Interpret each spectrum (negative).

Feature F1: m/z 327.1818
strong (>30%): 193.1599 [C13H21O-] 327.1811 [C17H27O6- precursor]
medium (5-30%): 59.0139 [C2H3O2-] 68.9981 [C3HO2-] 71.0138 [C3H3O2-] 85.0295 [C4H5O2-] 171.1030 [C9H15O3-] 205.1594 [C14H21O-] 211.1341 [C12H19O3-] 221.1917 [C15H25O-] 229.1447 [C12H21O4- (C5H6O2 lost)] 239.2019 [C15H27O2- (C2O4 lost)] 265.1814 [C16H25O3- (CH2O3 lost)] 283.1918 [C16H27O4- (CO2 lost)]
weak (<5%): 69.0023 97.0660 [C6H9O-] 183.1396 [C11H19O2-] 211.1687
ID: Likely formula C17H28O6 ([M-H]-, ion C17H27O6-). CE 27.5.
Candidates for C17H28O6 [M-H]-, with the chance of each: CCCCCCCCCCC(C(=O)O)C1(C(=O)O)CCC(=O)O1: 46%; 2-decyl-2-(5-oxooxolan-2-yl)propanedioic acid, CCCCCCCCCCC(C(=O)O)(C(=O)O)C1CCC(=O)O1: 8%; CC1(CCCCCCCCC(=O)O)CC2(C)OC(=O)CC2OO1: 8%; O=C(O)CCCCCCCCCCCC(O)C1=CC(=O)OC1O: 6%; tetradec-3-ene-1,3,4-tricarboxylic acid, CCCCCCCCCCC(C(=O)O)=C(CCC(=O)O)C(=O)O: 4%; other: 28%

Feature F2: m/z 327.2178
strong (>30%): 211.1341 [C12H19O3-] 327.2178 [C18H31O5- precursor]
medium (5-30%): 97.0660 [C6H9O-] 171.1028 [C9H15O3-] 183.1389 [C11H19O2-] 229.1446 [C12H21O4- (C6H10O lost)]
weak (<5%): 57.0345 [C3H5O-] 85.0295 [C4H5O2-] 95.0506 [C6H7O-] 125.0971 127.1130 [C8H15O-] 167.1439 [C11H19O-] 177.1284 [C12H17O-] 193.1238 [C12H17O2-] 209.1177 221.1183 239.1288 [C13H19O4- (C5H12O lost)] 291.1968 [C18H27O3- (2 H2O lost)]
ID: Lipid FA 18:2;O3 (C18H32O5, [M-H]-), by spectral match. CE 27.5.

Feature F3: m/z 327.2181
strong (>30%): 171.1029 [C9H15O3-] 327.2178 [C18H31O5- precursor]
medium (5-30%): 125.0972 [C8H13O-] 137.0975 [C9H13O-] 201.1134 [C10H17O4-] 309.2074 [C18H29O4- (H2O lost)]
weak (<5%): 69.0345 [C4H5O-] 69.8845 119.0867 [C9H11-] 127.1130 172.1068 213.1129 [C11H17O4-] 291.1963
ID: C18H32O5, seen as [M-H]-: FA 18:2;O3. CE 27.5.

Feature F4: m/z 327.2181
strong (>30%): 155.1081 [C9H15O2-] 171.1029 [C9H15O3-] 327.2180 [C18H31O5- precursor]
medium (5-30%): 84.0218 113.0974 [C7H13O-] 125.0975 [C8H13O-] 127.1130 [C8H15O-] 137.0974 [C9H13O-] 153.0923 [C9H13O2-] 201.1132 [C10H17O4-] 213.1135 [C11H17O4-]
weak (<5%): 123.0816 141.0922 [C8H13O2-] 156.1111 172.1063 217.1078 309.2067
ID: Composition C18H31O5-; not identified further. CE 27.5.

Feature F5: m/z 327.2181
strong (>30%): 327.2179 [C18H31O5- precursor]
medium (5-30%): 97.0659 [C6H9O-] 171.1034 [C9H15O3-] 211.1340 [C12H19O3-] 229.1447 [C12H21O4- (C6H10O lost)] 291.1967 [C18H27O3- (2 H2O lost)] 297.0769 312.0999
weak (<5%): 71.0140 83.0502 85.0295 [C4H5O2-] 127.1128 [C8H15O-] 149.0248 175.0410 183.1394 [C11H19O2-] 221.1191 239.1292 [C13H19O4- (C5H12O lost)] 309.1128
ID: C18H32O5, [M-H]-: FA 18:2;O3 or an isomer (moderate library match). CE 27.5.

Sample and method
Source given for the study: Platycodon grandiflorus
MS platform: Q Exactive
Project: Reference metabolome of Platycodon grandiflorus, several tissues, redundant spectra removed
